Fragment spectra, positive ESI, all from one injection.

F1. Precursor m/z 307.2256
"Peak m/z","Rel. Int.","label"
"67.0546","45","C5H7+"
"81.0701","78","C6H9+"
"83.0858","33","C6H11+"
"95.0856","87","C7H11+"
"109.1013","52","C8H13+"
"187.1118","38",""
"229.1953","58",""
"257.1899","91","C18H25O+"
"275.2005","100","C18H27O2+"
"307.2261","61","precursor"
Result: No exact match. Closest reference: FA 18:2;O methyl ester ([M+H-H2O]+ 293.2475), shifted by +13.9793 (+O -H2). 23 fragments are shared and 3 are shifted. Ion formula C19H31O3+. The link is tentative. Eluted at 7.5 min.

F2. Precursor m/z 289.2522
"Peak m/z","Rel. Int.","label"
"67.0547","21","C5H7+"
"81.0702","33","C6H9+"
"93.0700","32","C7H9+"
"95.0855","36","C7H11+"
"107.0855","37","C8H11+"
"121.1012","43","C9H13+"
"135.1169","26","C10H15+"
"267.0583","34",""
"271.2420","29","C20H31+"
"289.2520","100","precursor"
Result: Ion formula C20H33O+; adduct and structure open. (p = 1.00). Eluted at 7.6 min.

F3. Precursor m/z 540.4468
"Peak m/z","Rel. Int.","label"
"57.0704","24","C4H9+"
"59.0497","12","C3H7O+"
"71.0859","25","C5H11+"
"85.1013","15","C6H13+"
"89.0598","100",""
"97.1013","6","C7H13+"
"117.0911","6","C6H13O2+"
"133.0860","48",""
"177.1123","12",""
"285.2794","6","C18H37O2+"
Result: Likely formula C28H58O8 ([M+NH4]+, ion C28H62NO8+). Class: Organooxygen compounds. (p = 0.98). Eluted at 7.6 min.
Structure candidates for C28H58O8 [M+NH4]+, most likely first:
- CCCCCCCCCCCCCCOCCOCCOCCOCCOCCOCCOCCO 48%
- not listed 52%

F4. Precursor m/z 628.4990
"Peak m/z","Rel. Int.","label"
"57.0704","25","C4H9+"
"59.0497","10",""
"71.0859","28","C5H11+"
"73.0651","8","C4H9O+"
"85.1014","18","C6H13+"
"87.0442","9","C4H7O2+"
"89.0598","100","C4H9O2+"
"117.0911","7","C6H13O2+"
"133.0860","50","C6H13O3+"
"177.1120","16","C8H17O4+"
Result: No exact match. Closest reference: Polidocanol, CCCCCCCCCCCCOCCOCCOCCOCCOCCOCCOCCOCCOCCO ([M+NH4]+ 600.4681), shifted by +28.0313 (+C2H4). (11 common, 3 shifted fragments) So [M+NH4]+ of C32H66O10. Most simply C2H4 more (chain two carbons longer, or two methyls), position undetermined. The formula is firmer than the structure. Eluted at 7.7 min.

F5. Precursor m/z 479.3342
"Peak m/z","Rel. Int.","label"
"57.0704","2","C4H9+"
"65.8836","1",""
"67.0545","1",""
"217.7581","1",""
"363.2514","35","C20H36NaO4+"
"364.2553","4",""
"476.0795","1",""
"479.3345","100","precursor"
Result: Ion formula C26H48NaO6+; adduct and structure open. (p = 0.93). Eluted at 7.7 min.
Structure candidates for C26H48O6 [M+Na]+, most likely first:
- 4,7-di(hexanoyloxy)octyl hexanoate, CCCCCC(=O)OCCCC(CCC(C)OC(=O)CCCCC)OC(=O)CCCCC 16%
- not listed 84%

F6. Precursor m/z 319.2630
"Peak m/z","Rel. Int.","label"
"67.0547","47","C5H7+"
"81.0701","97","C6H9+"
"93.0701","55","C7H9+"
"95.0858","100","C7H11+"
"107.0858","39","C8H11+"
"109.1015","63","C8H13+"
"121.1013","68","C9H13+"
"133.1012","32","C10H13+"
"279.2318","75","C18H31O2+"
"319.2616","34","precursor"
Result: Ion formula C21H35O2+; adduct and structure open. (p = 1.00). Eluted at 7.7 min.

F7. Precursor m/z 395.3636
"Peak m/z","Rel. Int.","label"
"69.0701","11","C5H9+"
"81.0700","18","C6H9+"
"83.0858","14","C6H11+"
"95.0857","20","C7H11+"
"97.1013","11","C7H13+"
"109.1014","12","C8H13+"
"319.3000","11","C22H39O+"
"336.3228","18",""
"353.3534","25","C22H45N2O+"
"395.3642","100","precursor"
Result: Best ion formula, uncertain: C24H47N2O2+. (p = 0.78). Eluted at 8.0 min.

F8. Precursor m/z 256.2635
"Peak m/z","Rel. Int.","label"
"57.0704","12","C4H9+"
"60.0448","10","C2H6NO+"
"69.0703","4","C5H9+"
"71.0860","3","C5H11+"
"81.0701","3","C6H9+"
"88.0757","4","C4H10NO+"
"102.0914","4","C5H12NO+"
"123.1168","3","C9H15+"
"140.0685","3",""
"256.2636","100","precursor"
Result: Ion formula C16H34NO+; adduct and structure open. (p = 1.00). Eluted at 8.0 min.

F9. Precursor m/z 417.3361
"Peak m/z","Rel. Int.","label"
"67.0547","12","C5H7+"
"69.0703","15","C5H9+"
"81.0701","28","C6H9+"
"83.0857","13","C6H11+"
"93.0701","12","C7H9+"
"95.0859","17","C7H11+"
"119.0856","30","C9H11+"
"399.3272","100","C27H43O2+"
"400.3302","13",""
"417.3380","61","precursor"
Result: Level 3: related to the [M+H]+ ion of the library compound, C=C(C)C1CCC2(C)C(CCC3C4(C)CCC(C)(C)C(O)C4CCC32C)C1(C)CCC(=O)O, with -C3H6 (-42.0470 Da). (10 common, 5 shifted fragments) Formula C27H44O3, [M+H]+. The scaffold is a hypothesis. Eluted at 8.2 min.

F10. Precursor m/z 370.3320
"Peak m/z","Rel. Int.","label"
"57.0705","10","C4H9+"
"78.0372","11",""
"80.9481","10",""
"86.0965","100","C5H12N+"
"89.0597","7",""
"95.0853","6","C7H11+"
"132.1022","64","C6H14NO2+"
"283.2723","6",""
"298.1889","8",""
Result: Likely formula C22H43NO3 ([M+H]+, ion C22H44NO3+). Class: Carboxylic acids and derivatives. (p = 0.97). Eluted at 8.2 min.
Structure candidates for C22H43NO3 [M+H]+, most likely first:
- Leu-C16:0, CCCCCCCCCCCCCCCC(=O)NC(CC(C)C)C(=O)O 30%
- N-Palmitoyl isoleucine, CCCCCCCCCCCCCCCC(=O)NC(C(=O)O)C(C)CC 9%
- not listed 61%

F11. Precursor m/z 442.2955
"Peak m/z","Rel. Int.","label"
"95.0855","6","C7H11+"
"107.0491","100","C7H7O+"
"163.1123","47","C11H15O+"
"191.1069","38","C12H15O2+"
"229.0858","24","C14H13O3+"
"247.1690","10","C16H23O2+"
"285.1482","32","C18H21O3+"
"366.3414","6",""
"369.2072","6","C23H29O4+"
"406.3922","6",""
Result: Likely formula C27H36O4 ([M+NH4]+, ion C27H40NO4+). Class: Benzene and substituted derivatives. (p = 0.95). Eluted at 8.2 min.

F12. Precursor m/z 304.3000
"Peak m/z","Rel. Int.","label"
"58.0658","13","C3H8N+"
"67.0547","4","C5H7+"
"84.9599","5",""
"91.0544","53","C7H7+"
"92.0576","4",""
"95.0858","4","C7H11+"
"107.0853","4","C8H11+"
"212.2377","33","C14H30N+"
"258.8840","6",""
"304.2993","100","precursor"
Result: Ion formula C21H38N+; adduct and structure open. Class: Benzene and substituted derivatives. (p = 1.00). Eluted at 8.2 min.

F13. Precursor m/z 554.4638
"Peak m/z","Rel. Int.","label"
"57.0704","10","C4H9+"
"71.0859","21","C5H11+"
"81.0701","15","C6H9+"
"83.0858","9","C6H11+"
"85.1013","21","C6H13+"
"89.0598","100",""
"95.0861","13","C7H11+"
"97.1012","8","C7H13+"
"133.0861","56",""
"177.1121","21",""
Result: Likely formula C29H60O8 ([M+NH4]+, ion C29H64NO8+). (p = 0.95). Eluted at 8.3 min.
Structure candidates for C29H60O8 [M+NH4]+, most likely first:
- CCCCCCCCCCCCCCCOCCOCCOCCOCCOCCOCCOCCO 41%
- CC(C)CCCC(C)CCCC(C)CCOCCOCCOCCOCCOCCOCCOCCO 4%
- not listed 55%

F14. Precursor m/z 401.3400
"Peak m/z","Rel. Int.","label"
"67.0546","25","C5H7+"
"69.0702","19","C5H9+"
"81.0702","33","C6H9+"
"95.0856","31","C7H11+"
"105.0699","43","C8H9+"
"119.0856","31","C9H11+"
"131.0853","29","C10H11+"
"133.1010","16","C10H13+"
"147.1170","25","C11H15+"
"401.3416","100","precursor"
Result: Ion formula C27H45O2+; adduct and structure open. (p = 0.98). Eluted at 8.4 min.

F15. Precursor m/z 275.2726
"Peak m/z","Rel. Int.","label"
"81.0700","30","C6H9+"
"93.0700","30","C7H9+"
"95.0856","35","C7H11+"
"107.0854","26","C8H11+"
"109.1011","18","C8H13+"
"121.1012","40","C9H13+"
"135.1167","51","C10H15+"
"149.1327","34","C11H17+"
"163.1481","15","C12H19+"
"275.2742","100","precursor"
Result: Ion formula C20H35+; adduct and structure open. (p = 1.00). Eluted at 8.5 min.

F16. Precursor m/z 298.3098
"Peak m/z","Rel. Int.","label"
"57.0704","6","C4H9+"
"69.0701","5","C5H9+"
"71.0857","4","C5H11+"
"83.0855","4","C6H11+"
"88.0759","4","C4H10NO+"
"97.1011","4","C7H13+"
"102.0914","5","C5H12NO+"
"256.2634","35","C16H34NO+"
"257.2672","13",""
"298.3101","100","precursor"
Result: Likely formula C19H39NO ([M+H]+, ion C19H40NO+). Class: Fatty Acyls. (p = 0.91). Eluted at 8.6 min.

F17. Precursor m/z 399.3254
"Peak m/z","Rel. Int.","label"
"57.0704","29","C4H9+"
"95.0856","59","C7H11+"
"109.1013","32","C8H13+"
"145.1013","33","C11H13+"
"147.1166","49","C11H15+"
"159.1170","37","C12H15+"
"161.1328","33","C12H17+"
"245.1539","28","C16H21O2+"
"353.3202","100","C26H41+"
"399.3265","79","precursor"
Result: Ion formula C27H43O2+; adduct and structure open. (p = 1.00). Eluted at 8.6 min.

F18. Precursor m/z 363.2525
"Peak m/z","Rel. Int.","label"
"57.0704","100","C4H9+"
"71.0858","2",""
"80.9482","3",""
"81.0700","4","C6H9+"
"95.0856","3",""
"99.1167","3",""
"148.8761","2",""
"149.0235","73","C8H5O3+"
"163.0580","3",""
"282.2972","2",""
Result: Ion formula C22H35O4+; adduct and structure open. Class: Benzene and substituted derivatives. (p = 1.00). Eluted at 8.6 min.

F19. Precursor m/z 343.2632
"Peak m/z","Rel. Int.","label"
"81.0700","20","C6H9+"
"93.0699","18","C7H9+"
"95.0855","18","C7H11+"
"119.0855","18","C9H11+"
"121.1012","21","C9H13+"
"131.0855","20","C10H11+"
"133.1011","19","C10H13+"
"147.1168","18","C11H15+"
"311.2362","26","C22H31O+"
"343.2633","100","precursor"
Result: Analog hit: FA 22:6 | [M+H]+ | delta +14.0157 | +CH2. 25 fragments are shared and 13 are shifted. That gives C23H34O2 ([M+H]+). Suggests one more CH2 (methylated form or homolog). Treat the relationship as a lead only. Eluted at 8.7 min.

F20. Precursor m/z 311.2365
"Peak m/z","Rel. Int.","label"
"57.0703","20","C4H9+"
"69.0702","21","C5H9+"
"71.0859","15","C5H11+"
"81.0699","18","C6H9+"
"83.0856","15","C6H11+"
"97.1013","9","C7H13+"
"109.1012","16","C8H13+"
"270.2794","24",""
"293.2265","34","C22H29+"
"311.2363","100","precursor"
Result: Ion formula C22H31O+; adduct and structure open. (p = 0.97). Eluted at 8.7 min.

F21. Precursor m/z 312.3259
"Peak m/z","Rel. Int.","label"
"57.0704","4","C4H9+"
"71.0494","1","C4H7O+"
"71.0858","4","C5H11+"
"73.0287","3",""
"83.0858","1","C6H11+"
"85.1013","1","C6H13+"
"88.0758","19","C4H10NO+"
"170.1571","1",""
"270.2802","1","C17H36NO+"
"312.3259","100","precursor"
Result: Likely formula C20H41NO ([M+H]+, ion C20H42NO+). (p = 0.96). Eluted at 8.7 min.
Structure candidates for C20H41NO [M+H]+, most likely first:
- N-hexadecylbutanamide, CCCCCCCCCCCCCCCCNC(=O)CCC 35%
- N-hexadecyl-2-methylpropanamide, CCCCCCCCCCCCCCCCNC(=O)C(C)C 4%
- not listed 61%

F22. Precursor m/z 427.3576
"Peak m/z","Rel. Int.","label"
"57.0704","7","C4H9+"
"69.0702","28","C5H9+"
"81.0702","7","C6H9+"
"83.0857","10","C6H11+"
"97.1011","9","C7H13+"
"149.0958","10","C10H13O+"
"165.0910","100","C10H13O2+"
"205.1228","8","C13H17O2+"
"387.2485","7",""
"427.3585","9","precursor"
Result: Ion formula C29H47O2+; adduct and structure open. (p = 0.99). Eluted at 8.8 min.

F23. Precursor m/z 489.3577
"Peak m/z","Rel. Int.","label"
"67.0546","52","C5H7+"
"81.0701","93","C6H9+"
"93.0700","69","C7H9+"
"95.0856","85","C7H11+"
"121.1011","57","C9H13+"
"135.1170","59","C10H15+"
"145.1011","46","C11H13+"
"163.1115","58","C11H15O+"
"471.3481","86","C30H47O4+"
"489.3568","100","precursor"
Result: Ion formula C30H49O5+; adduct and structure open. (p = 1.00). Eluted at 8.9 min.

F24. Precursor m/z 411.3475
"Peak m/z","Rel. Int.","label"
"57.0704","7","C4H9+"
"67.0545","29","C5H7+"
"71.0858","6","C5H11+"
"81.0702","10","C6H9+"
"93.0699","21","C7H9+"
"95.0856","72","C7H11+"
"109.1012","100","C8H13+"
"119.0856","6","C9H11+"
"137.0963","12","C9H13O+"
"155.1067","37","C9H15O2+"
Result: Likely formula C25H46O4 ([M+H]+, ion C25H47O4+). (p = 0.90). Eluted at 9.2 min.
Structure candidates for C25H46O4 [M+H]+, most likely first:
- CCCCCCCCCCCCCCCC(=O)OC1CC(=O)OC(C(C)C)C1C (in silico) 7%
- CCCCCCCCCCCCCCCC(=O)OCC1(CC(=O)O)CCCCC1 (in silico) 3%
- CCCCCCCCCCCCCCCC(=O)OC1CC(=O)OC(C(C)CC)C1 (in silico) 3%
- not listed 87%

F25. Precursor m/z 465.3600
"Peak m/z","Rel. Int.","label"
"57.0704","52","C4H9+"
"81.0702","69","C6H9+"
"93.0698","55","C7H9+"
"95.0857","97","C7H11+"
"107.0856","36","C8H11+"
"121.1010","55","C9H13+"
"135.1168","74","C10H15+"
"145.1012","41","C11H13+"
"163.1121","100","C11H15O+"
"227.1286","76","C12H19O4+"
Result: Ion formula C28H49O5+; adduct and structure open. (p = 0.97). Eluted at 9.2 min.

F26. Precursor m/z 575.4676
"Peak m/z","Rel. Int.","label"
"67.0547","53","C5H7+"
"81.0702","52","C6H9+"
"95.0857","48","C7H11+"
"97.1011","78","C7H13+"
"107.0854","44","C8H11+"
"109.1015","50","C8H13+"
"125.0961","72","C8H13O+"
"539.4454","40","C36H59O3+"
"557.4572","61","C36H61O4+"
"575.4660","100","precursor"
Result: Best ion formula, uncertain: C36H63O5+. (p = 0.90). Eluted at 9.2 min.

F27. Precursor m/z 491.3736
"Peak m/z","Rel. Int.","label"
"81.0701","74","C6H9+"
"93.0699","53","C7H9+"
"95.0856","72","C7H11+"
"121.1013","72","C9H13+"
"135.1168","78","C10H15+"
"145.1010","53","C11H13+"
"163.1120","69","C11H15O+"
"455.3524","53","C30H47O3+"
"473.3623","60","C30H49O4+"
"491.3717","100","precursor"
Result: Ion formula C30H51O5+; adduct and structure open. (p = 0.98). Eluted at 9.2 min.

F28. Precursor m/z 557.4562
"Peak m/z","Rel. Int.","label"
"67.0545","35","C5H7+"
"69.0702","31","C5H9+"
"81.0700","53","C6H9+"
"95.0856","63","C7H11+"
"105.0698","24","C8H9+"
"109.1013","39","C8H13+"
"119.0854","28","C9H11+"
"121.1013","28","C9H13+"
"123.1168","23","C9H15+"
"557.4582","100","precursor"
Result: Ion formula C36H61O4+; adduct and structure open. Class: Fatty Acyls. (p = 1.00). Eluted at 9.2 min.

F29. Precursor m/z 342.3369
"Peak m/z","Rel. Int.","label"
"163.0634","4",""
"283.2627","100","C18H35O2+"
"328.0461","4",""
"342.3367","24","precursor"
Result: Ion formula C21H44NO2+; adduct and structure open. Class: Organonitrogen compounds. (p = 0.98). Eluted at 9.4 min.

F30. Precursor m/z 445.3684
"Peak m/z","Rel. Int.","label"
"57.0704","29","C4H9+"
"69.0702","36","C5H9+"
"71.0859","27","C5H11+"
"83.0857","30","C6H11+"
"95.0857","33","C7H11+"
"109.1011","22","C8H13+"
"149.0962","22","C10H13O+"
"165.0911","100","C10H13O2+"
"399.3613","27","C28H47O+"
"445.3690","28","precursor"
Result: Ion formula C29H49O3+; adduct and structure open. (p = 0.95). Eluted at 9.4 min.
Structure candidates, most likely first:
- CC1=C(C)C(=O)C2(CCC(C)(O)CCCC(C)CCCC(C)CCCC(C)C)OC2(C)C1=O as [M+H-H2O]+ 7%
- CC(=CCC1=C(C)C(=O)C2(C)OC2(C)C1=O)CCCC(C)CCCC(C)CCCC(C)C as [M+H]+ 7%
- CC(=O)C12OC(C)(CCCC(C)CCCC(C)CCCC(C)C)CCC1(O)C(=O)C(C)=C2C as [M+H-H2O]+ 7%
- Cc1c(C)c2c(c(C)c1O)CC(=O)C(C)(CCCC(C)CCCC(C)CCCC(C)C)O2 as [M+H]+ 5%
- Cc1c(C)c2c(c(C=O)c1O)CCC(C)(CCCC(C)CCCC(C)CCCC(C)C)O2 as [M+H]+ 4%
- not listed 70%

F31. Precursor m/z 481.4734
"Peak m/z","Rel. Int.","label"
"115.9637","9",""
"198.1854","23","C12H24NO+"
"225.2329","27","C14H29N2+"
"226.2165","100","C14H28NO+"
"243.2421","12",""
"281.2958","24","C18H37N2+"
"282.2784","94","C18H36NO+"
"299.3041","24",""
"310.3083","21",""
"351.9119","7",""
Result: Likely formula C30H60N2O2 ([M+H]+, ion C30H61N2O2+). (p = 0.95). Eluted at 9.7 min.
Structure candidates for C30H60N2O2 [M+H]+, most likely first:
- CCCCCCCCCCCCCCCC(=O)NCCNC(=O)CCCCCCCCCCC (in silico) 18%
- not listed 82%

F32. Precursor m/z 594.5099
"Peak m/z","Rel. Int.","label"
"57.0704","4","C4H9+"
"115.9642","5",""
"153.0549","4","C8H9O3+"
"181.0495","12","C9H9O4+"
"191.1069","7","C12H15O2+"
"209.1175","100","C12H17O3+"
"237.1122","92","C13H17O4+"
"293.1742","20","C17H25O4+"
"302.8230","3",""
"507.4044","5","C31H55O5+"
Result: Ion C36H68NO5+; neutral C36H64O5, RDBE 5; structure open. Eluted at 10.4 min.

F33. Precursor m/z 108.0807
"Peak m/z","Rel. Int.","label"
"66.0345","2","C4H4N+"
"67.0294","3",""
"80.0498","24","C5H6N+"
"108.0809","100","precursor"
Result: Ion formula C7H10N+; adduct and structure open. (p = 1.00). Eluted at 11.4 min.
Structure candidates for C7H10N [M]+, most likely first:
- 1-ethylpyridin-1-ium, CC[n+]1ccccc1 30%
- not listed 70%

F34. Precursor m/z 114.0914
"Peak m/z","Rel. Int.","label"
"57.0340","8","C3H5O+"
"58.0656","10","C3H8N+"
"69.0451","6",""
"70.0655","11","C4H8N+"
"72.0447","8","C3H6NO+"
"72.0811","17","C4H10N+"
"79.0545","4","C6H7+"
"86.0602","11","C4H8NO+"
"96.0809","32","C6H10N+"
"114.0915","100","precursor"
Result: Ion formula C6H12NO+; adduct and structure open. (p = 1.00). Eluted at 11.7 min.

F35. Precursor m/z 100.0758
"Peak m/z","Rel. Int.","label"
"55.0548","1",""
"56.0500","2",""
"57.0453","2",""
"58.0657","74","C3H8N+"
"59.0609","15",""
"60.0449","51","C2H6NO+"
"72.0811","4","C4H10N+"
"82.0653","26","C5H8N+"
"83.0242","2",""
"100.0757","100","precursor"
Result: Ion formula C5H10NO+; adduct and structure open. (p = 1.00). Eluted at 11.7 min.

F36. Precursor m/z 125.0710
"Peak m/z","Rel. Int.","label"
"56.0501","1",""
"83.0606","4","C4H7N2+"
"84.0446","39","C4H6NO+"
"85.0476","1",""
"97.0760","1",""
"107.0605","1",""
"125.0712","100","precursor"
Result: Ion formula C6H9N2O+; adduct and structure open. (p = 1.00). Eluted at 11.8 min.

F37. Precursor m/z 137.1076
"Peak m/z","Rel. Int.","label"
"95.0604","7","C5H7N2+"
"96.0557","4",""
"96.0684","3",""
"96.0808","6","C6H10N+"
"97.0761","6","C5H9N2+"
"108.0808","10","C7H10N+"
"109.0762","17","C6H9N2+"
"110.0713","2",""
"119.0605","3",""
"137.1072","100","precursor"
Result: Ion formula C8H13N2+; adduct and structure open. (p = 0.98). Eluted at 11.8 min.

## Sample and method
Sample origin: Mus musculus
Acquired on: Q Exactive
Strain: C57BL/6N
Material: serum
Treatment: sleep deprivation
Method: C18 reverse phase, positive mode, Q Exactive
Extract: methanol-water (4:1)
Study: ONR Primary - plasma
